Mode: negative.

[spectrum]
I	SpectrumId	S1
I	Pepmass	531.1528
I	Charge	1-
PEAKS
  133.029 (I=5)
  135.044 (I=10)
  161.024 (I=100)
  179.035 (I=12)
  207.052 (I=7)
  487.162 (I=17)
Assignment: Ion C26H27O12-, likely [M-H]- of C26H28O12; structure open. Retention 248 s. CE 30.
Peak formulas, by exact mass: m/z 133.029 C8H5O2-; m/z 135.044 C8H7O2-; m/z 161.024 C9H5O3-; m/z 179.035 C9H7O4-; m/z 207.052 C7H11O7-; m/z 487.162 C25H27O10- loss of CO2

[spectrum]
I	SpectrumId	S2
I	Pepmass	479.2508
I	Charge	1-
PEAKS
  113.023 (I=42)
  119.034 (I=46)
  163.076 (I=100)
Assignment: Composition C22H39O11-; not identified further. Retention 250 s. CE 30.
Peak formulas, by exact mass: m/z 119.034 C4H7O4-; m/z 163.076 C10H11O2-

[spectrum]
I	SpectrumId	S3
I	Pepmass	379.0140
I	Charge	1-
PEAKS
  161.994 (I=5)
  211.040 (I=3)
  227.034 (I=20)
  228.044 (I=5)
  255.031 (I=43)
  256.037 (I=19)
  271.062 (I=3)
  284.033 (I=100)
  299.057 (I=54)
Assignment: Ion C16H11O9S-, likely [M-H]- of C16H12O9S; structure open. Retention 253 s. CE 30.
Structure candidates for C16H12O9S [M-H]-, most likely first: COc1c(-c2ccc(O)cc2)oc2cc(OS(=O)(=O)O)cc(O)c2c1=O (in silico) (0.13); something else (0.87)
Peak formulas, by exact mass: m/z 227.034 C13H7O4-; m/z 284.033 C15H8O6-•

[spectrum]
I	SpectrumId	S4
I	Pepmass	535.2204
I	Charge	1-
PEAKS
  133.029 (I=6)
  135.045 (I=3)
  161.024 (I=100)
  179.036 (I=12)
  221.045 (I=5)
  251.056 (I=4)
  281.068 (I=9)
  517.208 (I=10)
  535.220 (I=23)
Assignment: Ion C27H35O11-, likely [M-H]- of C27H36O11; structure open. Retention 258 s. CE 30.
Peak formulas, by exact mass: m/z 133.029 C8H5O2-; m/z 161.024 C9H5O3-; m/z 179.036 C9H7O4-; m/z 221.045 C11H9O5-; m/z 517.208 C27H33O10- loss of H2O; m/z 535.220 precursor

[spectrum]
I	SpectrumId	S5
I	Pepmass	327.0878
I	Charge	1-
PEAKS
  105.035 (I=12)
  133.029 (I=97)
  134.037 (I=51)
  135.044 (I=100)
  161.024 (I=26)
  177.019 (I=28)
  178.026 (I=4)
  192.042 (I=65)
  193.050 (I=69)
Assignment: Ion C18H15O6-, likely [M-H]- of C18H16O6; structure open. Retention 260 s. CE 30.
Structure candidates for C18H16O6 [M-H]-, most likely first: COC(=O)C=Cc1ccc2c(c1)OCC(c1ccc(O)c(O)c1)O2 (in silico) (0.13); COC(=O)C=Cc1cc(O)c2c(c1)CC(c1ccc(O)c(O)c1)O2 (0.12); something else (0.75)
Peak formulas, by exact mass: m/z 105.035 C7H5O-; m/z 133.029 C8H5O2-; m/z 134.037 C8H6O2-•; m/z 135.044 C8H7O2-; m/z 161.024 C9H5O3-; m/z 177.019 C9H5O4-; m/z 192.042 C10H8O4-•; m/z 193.050 C10H9O4-

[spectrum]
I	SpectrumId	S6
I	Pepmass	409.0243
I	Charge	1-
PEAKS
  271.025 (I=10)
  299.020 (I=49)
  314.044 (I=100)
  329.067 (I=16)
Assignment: Composition C17H13O10S-; not identified further. Retention 261 s. CE 30.
Peak formulas, by exact mass: m/z 314.044 C16H10O7-•; m/z 329.067 C17H13O7- loss of SO3

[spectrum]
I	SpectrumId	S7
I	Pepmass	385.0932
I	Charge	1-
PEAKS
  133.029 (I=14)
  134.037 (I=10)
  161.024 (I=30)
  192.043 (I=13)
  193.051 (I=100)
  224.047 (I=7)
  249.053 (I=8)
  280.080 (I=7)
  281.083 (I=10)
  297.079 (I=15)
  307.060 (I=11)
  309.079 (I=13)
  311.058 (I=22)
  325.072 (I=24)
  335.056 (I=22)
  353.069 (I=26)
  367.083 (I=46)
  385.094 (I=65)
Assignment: Composition C20H17O8-; not identified further. Retention 262 s. CE 30.
Peak formulas, by exact mass: m/z 133.029 C8H5O2-; m/z 134.037 C8H6O2-•; m/z 161.024 C9H5O3-; m/z 192.043 C10H8O4-•; m/z 193.051 C10H9O4-; m/z 281.083 C17H13O4-; m/z 307.060 C18H11O5- loss of C2H6O3; m/z 325.072 C18H13O6- loss of C2H4O2; m/z 335.056 C19H11O6- loss of CH6O2; m/z 367.083 C20H15O7- loss of H2O; m/z 385.094 precursor

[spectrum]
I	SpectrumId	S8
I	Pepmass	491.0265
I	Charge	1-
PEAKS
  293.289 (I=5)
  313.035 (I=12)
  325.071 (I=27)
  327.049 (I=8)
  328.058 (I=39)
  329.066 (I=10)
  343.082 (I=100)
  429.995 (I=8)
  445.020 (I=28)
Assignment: Composition C19H16NaO12S-; not identified further. This ion alone may not settle the call. Retention 267 s. CE 30.
Peak formulas, by exact mass: m/z 325.071 C18H13O6-; m/z 329.066 C17H13O7-; m/z 343.082 C18H15O7-; m/z 445.020 C18H14NaO10S- loss of CH2O2

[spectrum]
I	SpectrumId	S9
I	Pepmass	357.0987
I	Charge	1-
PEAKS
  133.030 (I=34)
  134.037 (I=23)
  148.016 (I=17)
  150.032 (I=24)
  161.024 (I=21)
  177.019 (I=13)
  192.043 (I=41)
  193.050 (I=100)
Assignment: Ion C19H17O7-, likely [M-H]- of C19H18O7; structure open. Retention 273 s. CE 30.
Peak formulas, by exact mass: m/z 133.030 C8H5O2-; m/z 134.037 C8H6O2-•; m/z 150.032 C8H6O3-•; m/z 161.024 C9H5O3-; m/z 177.019 C9H5O4-; m/z 192.043 C10H8O4-•; m/z 193.050 C10H9O4-

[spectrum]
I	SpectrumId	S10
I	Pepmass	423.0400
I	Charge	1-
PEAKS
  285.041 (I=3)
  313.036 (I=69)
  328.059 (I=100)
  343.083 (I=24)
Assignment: Ion C18H15O10S-, likely [M-H]- of C18H16O10S; structure open. Retention 276 s. CE 30.
Structure candidates for C18H16O10S [M-H]-, most likely first: Mikanin 3-O-sulfate, COc1ccc(-c2oc3cc(OC)c(OC)c(O)c3c(=O)c2OS(=O)(=O)O)cc1 (0.06); Quercetin 7,3',4'-trimethyl ether 3-sulfate, COc1cc(O)c2c(=O)c(OS(=O)(=O)O)c(-c3ccc(OC)c(OC)c3)oc2c1 (0.04); COc1ccc(-c2oc3cc(OS(=O)(=O)O)c(OC)c(O)c3c(=O)c2OC)cc1 (in silico) (0.04); something else (0.86)
Peak formulas, by exact mass: m/z 313.036 C16H9O7-; m/z 328.059 C17H12O7-•; m/z 343.083 C18H15O7- loss of SO3

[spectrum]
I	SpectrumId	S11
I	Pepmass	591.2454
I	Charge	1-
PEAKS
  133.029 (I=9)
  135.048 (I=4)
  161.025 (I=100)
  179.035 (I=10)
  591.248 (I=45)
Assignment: Ion C30H39O12-, likely [M-H]- of C30H40O12; structure open. Retention 278 s. CE 30.
Peak formulas, by exact mass: m/z 133.029 C8H5O2-; m/z 161.025 C9H5O3-; m/z 179.035 C9H7O4-; m/z 591.248 precursor

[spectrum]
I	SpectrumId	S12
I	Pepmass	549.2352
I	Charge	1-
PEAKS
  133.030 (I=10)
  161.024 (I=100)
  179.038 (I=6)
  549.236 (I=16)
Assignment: Ion C28H37O11-, likely [M-H]- of C28H38O11; structure open. Retention 280 s. CE 30.
Structure candidates for C28H38O11 [M-H]-, most likely first: CC(C=CC1(O)C(C)CC(=O)CC1(C)C)OC1OC(COC(=O)C=Cc2ccc(O)c(O)c2)C(O)C(O)C1O (0.10); something else (0.90)
Peak formulas, by exact mass: m/z 133.030 C8H5O2-; m/z 161.024 C9H5O3-; m/z 549.236 precursor

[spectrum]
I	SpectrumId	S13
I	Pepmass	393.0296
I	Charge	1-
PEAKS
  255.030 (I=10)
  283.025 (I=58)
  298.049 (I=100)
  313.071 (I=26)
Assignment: Ion C17H13O9S-, likely [M-H]- of C17H14O9S; structure open. Retention 285 s. CE 30.
Peak formulas, by exact mass: m/z 298.049 C16H10O6-•; m/z 313.071 C17H13O6- loss of SO3

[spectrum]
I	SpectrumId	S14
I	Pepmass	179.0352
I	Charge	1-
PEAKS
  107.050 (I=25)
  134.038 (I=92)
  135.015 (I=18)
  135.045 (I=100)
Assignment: Composition C9H7O4-; not identified further. Possibly formed in the source. Retention 295 s. CE 30.
Peak formulas, by exact mass: m/z 107.050 C7H7O- loss of C2O3; m/z 134.038 C8H6O2-•; m/z 135.045 C8H7O2- loss of CO2

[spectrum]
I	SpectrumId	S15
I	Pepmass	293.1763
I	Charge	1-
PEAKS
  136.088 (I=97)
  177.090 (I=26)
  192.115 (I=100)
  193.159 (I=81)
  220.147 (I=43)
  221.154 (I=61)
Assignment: Composition C17H25O4-; not identified further. Retention 301 s. CE 30.
Peak formulas, by exact mass: m/z 136.088 C9H12O-•; m/z 192.115 C12H16O2-•; m/z 193.159 C13H21O-; m/z 220.147 C14H20O2-•; m/z 221.154 C14H21O2- loss of C3H4O2

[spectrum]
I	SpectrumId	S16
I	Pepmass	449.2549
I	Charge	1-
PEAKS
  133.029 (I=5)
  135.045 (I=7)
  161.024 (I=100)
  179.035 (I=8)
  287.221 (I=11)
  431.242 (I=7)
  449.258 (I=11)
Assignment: Ion C25H37O7-, likely [M-H]- of C25H38O7; structure open. Retention 328 s. CE 30.
Peak formulas, by exact mass: m/z 133.029 C8H5O2-; m/z 135.045 C8H7O2-; m/z 161.024 C9H5O3-; m/z 179.035 C9H7O4-; m/z 287.221 C16H31O4-; m/z 431.242 C25H35O6- loss of H2O; m/z 449.258 precursor

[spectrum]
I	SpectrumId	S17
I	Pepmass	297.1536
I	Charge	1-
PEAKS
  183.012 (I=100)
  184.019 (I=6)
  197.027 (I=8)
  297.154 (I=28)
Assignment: Ion C16H25O3S-, likely [M-H]- of C16H26O3S; structure open. Retention 379 s. CE 30.
Structure candidates for C16H26O3S [M-H]-, most likely first: 4-decan-3-ylbenzenesulfonic acid, CCCCCCCC(CC)c1ccc(S(=O)(=O)O)cc1 (0.19); 4-decan-2-ylbenzenesulfonic acid, CCCCCCCCC(C)c1ccc(S(=O)(=O)O)cc1 (0.07); 4-decylbenzenesulfonic acid, CCCCCCCCCCc1ccc(S(=O)(=O)O)cc1 (0.05); 4-decan-5-ylbenzenesulfonic acid, CCCCCC(CCCC)c1ccc(S(=O)(=O)O)cc1 (0.04); C10-LAS, CCCCCCC(CCC)c1ccc(S(=O)(=O)O)cc1 (0.04); something else (0.61)
Peak formulas, by exact mass: m/z 183.012 C8H7O3S-; m/z 197.027 C9H9O3S-; m/z 297.154 precursor

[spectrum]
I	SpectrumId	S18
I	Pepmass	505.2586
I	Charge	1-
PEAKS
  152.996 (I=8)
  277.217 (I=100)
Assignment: [M-H]- of LPG 18:3, C24H43O9P (rule-based lipid annotation). Retention 394 s. CE 30.
Peak formulas, by exact mass: m/z 152.996 C3H6O5P-; m/z 277.217 C18H29O2-

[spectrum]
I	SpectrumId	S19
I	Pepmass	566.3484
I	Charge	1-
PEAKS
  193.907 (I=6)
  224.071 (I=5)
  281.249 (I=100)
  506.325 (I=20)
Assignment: LPC 18:1, C26H52NO7P, [M+HCOO]-; lysophosphatidylcholine by its class-specific fragments. Retention 449 s. CE 30.
Peak formulas, by exact mass: m/z 224.071 C14H10NO2-; m/z 281.249 C18H33O2-; m/z 506.325 C25H49NO7P- loss of C2H4O2

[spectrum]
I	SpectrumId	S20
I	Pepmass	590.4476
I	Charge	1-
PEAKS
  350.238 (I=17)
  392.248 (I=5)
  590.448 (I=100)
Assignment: Ion C32H64NO6S-, likely [M-H]- of C32H65NO6S; structure open. Retention 461 s. CE 30.
Peak formulas, by exact mass: m/z 350.238 C17H36NO4S-; m/z 392.248 C19H38NO5S-; m/z 590.448 precursor

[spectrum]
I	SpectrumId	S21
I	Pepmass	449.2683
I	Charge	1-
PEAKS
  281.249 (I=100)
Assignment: Ion C22H42O7P-, likely [M-H]- of C22H43O7P; structure open. Retention 471 s. CE 30.
Structure candidates for C22H43O7P [M-H]-, most likely first: CCCCCCCCC=CCCCCCCCC(=O)OCC(O)COP(=O)(O)OC (0.47); CCCCCCCCC=CCCCCCCCC(=O)OC(CO)COP(=O)(O)OC (0.17); (2-methoxy-3-phosphonooxypropyl) (Z)-octadec-9-enoate, CCCCCCCCC=CCCCCCCCC(=O)OCC(COP(=O)(O)O)OC (0.04); something else (0.32)
Peak formulas, by exact mass: m/z 281.249 C18H33O2-

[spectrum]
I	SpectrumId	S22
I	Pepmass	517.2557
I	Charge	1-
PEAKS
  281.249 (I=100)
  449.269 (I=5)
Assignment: Ion C23H43NaO9P-, likely [M-H+HCOONa]- of C22H43O7P; structure open. This ion alone may not settle the call. Retention 472 s. CE 30.
Peak formulas, by exact mass: m/z 281.249 C18H33O2-

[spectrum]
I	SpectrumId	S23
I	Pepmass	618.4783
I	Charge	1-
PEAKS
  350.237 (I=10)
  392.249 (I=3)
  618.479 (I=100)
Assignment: Ion C34H68NO6S-, likely [M-H]- of C34H69NO6S; structure open. Retention 504 s. CE 30.
Structure candidates for C34H69NO6S [M-H]-, most likely first: Sulfobacin A, CC(C)CCCCCCCCCCCC(O)CC(=O)NC(CS(=O)(=O)O)C(O)CCCCCCCCCCCC(C)C (0.39); something else (0.61)
Peak formulas, by exact mass: m/z 350.237 C17H36NO4S-; m/z 618.479 precursor

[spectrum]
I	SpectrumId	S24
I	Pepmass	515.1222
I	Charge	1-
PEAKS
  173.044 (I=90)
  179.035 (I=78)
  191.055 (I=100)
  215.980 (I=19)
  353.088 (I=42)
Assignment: [M-H]- of C25H24O12: Isochlorogenic acid A, O=C(C=Cc1ccc(O)c(O)c1)OC1CC(O)(C(=O)O)CC(OC(=O)C=Cc2ccc(O)c(O)c2)C1O, or an isomer much like it. Retention 526 s. CE 30.
Structure candidates for C25H24O12 [M-H]-, most likely first: 3,4-di-O-caffeoylquinic acid, O=C(C=Cc1ccc(O)c(O)c1)OC1CC(O)(C(=O)O)CC(O)C1OC(=O)C=Cc1ccc(O)c(O)c1 (0.30); Isochlorogenic acid A, O=C(C=Cc1ccc(O)c(O)c1)OC1CC(O)(C(=O)O)CC(OC(=O)C=Cc2ccc(O)c(O)c2)C1O (0.05); something else (0.65)
Peak formulas, by exact mass: m/z 179.035 C9H7O4-; m/z 191.055 C7H11O6-; m/z 353.088 C16H17O9-

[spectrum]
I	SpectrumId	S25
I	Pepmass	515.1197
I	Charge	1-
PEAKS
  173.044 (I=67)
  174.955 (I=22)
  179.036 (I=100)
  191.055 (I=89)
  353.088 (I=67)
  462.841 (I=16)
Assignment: [M-H]- of C25H24O12: Isochlorogenic acid A, O=C(C=Cc1ccc(O)c(O)c1)OC1CC(O)(C(=O)O)CC(OC(=O)C=Cc2ccc(O)c(O)c2)C1O, or an isomer much like it. Retention 600 s. CE 30.
Structure candidates for C25H24O12 [M-H]-, most likely first: 3,4-di-O-caffeoylquinic acid, O=C(C=Cc1ccc(O)c(O)c1)OC1CC(O)(C(=O)O)CC(O)C1OC(=O)C=Cc1ccc(O)c(O)c1 (0.30); Isochlorogenic acid A, O=C(C=Cc1ccc(O)c(O)c1)OC1CC(O)(C(=O)O)CC(OC(=O)C=Cc2ccc(O)c(O)c2)C1O (0.05); something else (0.65)
Peak formulas, by exact mass: m/z 179.036 C9H7O4-; m/z 191.055 C7H11O6-; m/z 353.088 C16H17O9-

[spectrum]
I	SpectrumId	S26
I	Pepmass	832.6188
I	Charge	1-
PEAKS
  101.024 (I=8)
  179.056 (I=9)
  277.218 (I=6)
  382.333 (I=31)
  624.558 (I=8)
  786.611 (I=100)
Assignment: Composition C45H86NO12-; not identified further. Retention 609 s. CE 30.
Peak formulas, by exact mass: m/z 101.024 C4H5O3-; m/z 179.056 C6H11O6-; m/z 277.218 C18H29O2-; m/z 382.333 C23H44NO3-; m/z 624.558 C38H74NO5-; m/z 786.611 C44H84NO10- loss of CH2O2

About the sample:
Organism: Ipomoea batatas
Instrument: Shimadzu LCMS-9030
Study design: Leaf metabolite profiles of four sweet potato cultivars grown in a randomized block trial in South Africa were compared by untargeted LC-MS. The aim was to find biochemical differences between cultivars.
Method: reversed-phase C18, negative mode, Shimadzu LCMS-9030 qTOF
Extract: 80% methanol
Material: leaves
Strain: Atacama
Title: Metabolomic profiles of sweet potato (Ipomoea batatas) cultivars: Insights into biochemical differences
